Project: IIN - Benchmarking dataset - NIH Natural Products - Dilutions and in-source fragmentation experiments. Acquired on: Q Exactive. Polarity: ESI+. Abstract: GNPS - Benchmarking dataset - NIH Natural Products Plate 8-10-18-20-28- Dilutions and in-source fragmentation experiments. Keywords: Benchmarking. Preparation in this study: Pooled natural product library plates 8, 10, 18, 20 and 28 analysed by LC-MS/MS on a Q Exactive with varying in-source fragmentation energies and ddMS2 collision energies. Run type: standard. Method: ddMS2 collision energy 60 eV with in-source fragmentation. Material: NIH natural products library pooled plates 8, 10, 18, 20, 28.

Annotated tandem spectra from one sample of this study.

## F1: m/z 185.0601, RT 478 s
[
185.0598 <100> = precursor
157.0650 <29> = C11H9O+ (CO lost)
129.0700 <27> = C10H9+ (C2O2 lost)
128.0621 <26> = C10H8+•
145.0651 <4>
155.0604 <3>
56.9653 <3>
127.0542 <2> = C10H7+ (C2H2O2 lost)
103.0544 <2> = C8H7+ (C4H2O2 lost)
115.0543 <1> = C9H7+ (C3H2O2 lost)
175.0759 <1>
142.0416 <1>
79.0180 <1>
]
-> Composition C12H9O2+; not identified further. Possibly formed in the source.

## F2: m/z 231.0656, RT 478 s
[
231.0654 <100> = precursor
216.0422 <13> = C12H8O4+•
185.0598 <9> = C12H9O2+ (CH2O2 lost)
203.0701 <6> = C12H11O3+ (CO lost)
213.0549 <6> = C13H9O3+ (H2O lost)
175.0755 <5> = C11H11O2+ (C2O2 lost)
157.0649 <4> = C11H9O+ (C2H2O3 lost)
175.0390 <4> = C10H7O3+ (C3H4O lost)
129.0699 <3> = C10H9+
203.0337 <3> = C11H7O4+ (C2H4 lost)
91.0543 <2> = C7H7+
128.0621 <2> = C10H8+•
171.0438 <2> = C11H7O2+ (C2H4O2 lost)
145.0643 <2> = C10H9O+ (C3H2O3 lost)
147.0806 <2> = C10H11O+ (C3O3 lost)
135.0441 <2> = C8H7O2+ (C5H4O2 lost)
199.0391 <2> = C12H7O3+ (CH4O lost)
188.0470 <1> = C11H8O3+•
147.0445 <1> = C9H7O2+ (C4H4O2 lost)
96.9665 <1>
59.9717 <1>
]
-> Composition C13H11O4+; not identified further.
Structure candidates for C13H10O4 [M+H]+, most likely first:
- Cc1occ2c1C(=O)c1c(O)ccc(O)c1C2, p=0.07
- CCc1cc2cc3ccc(=O)oc3c(O)c2o1 (in silico), p=0.06
- 2,2-dimethylfuro[3,4-g]chromene-6,8-dione, CC1(C)C=Cc2cc3c(cc2O1)C(=O)OC3=O, p=0.06
- 8-(1-hydroxycyclopropyl)furo[2,3-f][1]benzofuran-4-ol, Oc1c2ccoc2c(C2(O)CC2)c2ccoc12, p=0.03
- not listed, p=0.78

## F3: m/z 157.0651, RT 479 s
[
157.0650 <100>
129.0700 <39> = C10H9+ (CO lost)
128.0621 <36> = C10H8+•
145.0649 <6>
155.0602 <5>
127.0543 <2> = C10H7+ (CH2O lost)
103.0543 <2> = C8H7+ (C3H2O lost)
147.0809 <1>
142.0781 <1>
]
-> Composition C11H9O+; not identified further. May be an in-source fragment of F1.

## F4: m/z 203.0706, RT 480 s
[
203.0698 <100> = precursor
175.0750 <13> = C11H11O2+ (CO lost)
175.0388 <9> = C10H7O3+ (C2H4 lost)
147.0446 <7> = C9H7O2+ (C3H4O lost)
157.0650 <5> = C11H9O+ (CH2O2 lost)
185.0601 <5> = C12H9O2+ (H2O lost)
56.9652 <5>
91.0543 <4> = C7H7+
107.0488 <4> = C7H7O+ (C5H4O2 lost)
119.0858 <3> = C9H11+ (C3O3 lost)
129.0699 <3> = C10H9+ (C2H2O3 lost)
79.0542 <3> = C6H7+
140.0632 <3>
154.1177 <3>
142.8763 <3>
175.0564 <3>
103.8685 <3>
126.0234 <3>
53.0605 <2>
]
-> Composition C12H11O3+; not identified further.

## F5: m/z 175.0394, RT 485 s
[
175.0392 <100> = precursor
147.0441 <50> = C9H7O2+ (CO lost)
91.0543 <22> = C7H7+ (C3O3 lost)
119.0493 <12> = C8H7O+ (C2O2 lost)
103.0544 <2>
65.0390 <1>
]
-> Composition C10H7O3+; not identified further.

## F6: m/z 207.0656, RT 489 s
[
207.0653 <100> = precursor
149.0598 <78> = C9H9O2+ (C2H2O2 lost)
177.0547 <72> = C10H9O3+ (CH2O lost)
135.0805 <12> = C9H11O+ (C2O3 lost)
195.0654 <9>
121.0647 <6> = C8H9O+ (C3H2O3 lost)
95.0490 <2>
67.0183 <2>
]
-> Composition C11H11O4+; not identified further.

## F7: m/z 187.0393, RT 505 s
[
131.0492 <100> = C9H7O+ (C2O2 lost)
187.0390 <75> = precursor
159.0441 <60> = C10H7O2+ (CO lost)
103.0543 <6> = C8H7+ (C3O3 lost)
95.0493 <3>
]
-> C11H7O3+; most likely C11H6O3 as [M+H]+. No structure assigned. Class: Coumarins and derivatives.

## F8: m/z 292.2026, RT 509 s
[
292.2023 <100> = precursor
209.1286 <24> = C11H17N2O2+ (C5H9N lost)
218.1292 <14> = C12H16N3O+ (C4H10O lost)
57.0704 <11> = C4H9+
126.0551 <8> = C6H8NO2+
125.0710 <5> = C6H9N2O+
208.1448 <4> = C11H18N3O+ (C5H8O lost)
153.0011 <2>
109.9342 <2>
160.1254 <2>
229.1847 <2>
74.9620 <2>
]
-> C16H26N3O2+; most likely C16H25N3O2 as [M+H]+. No structure assigned. Class: Organonitrogen compounds.
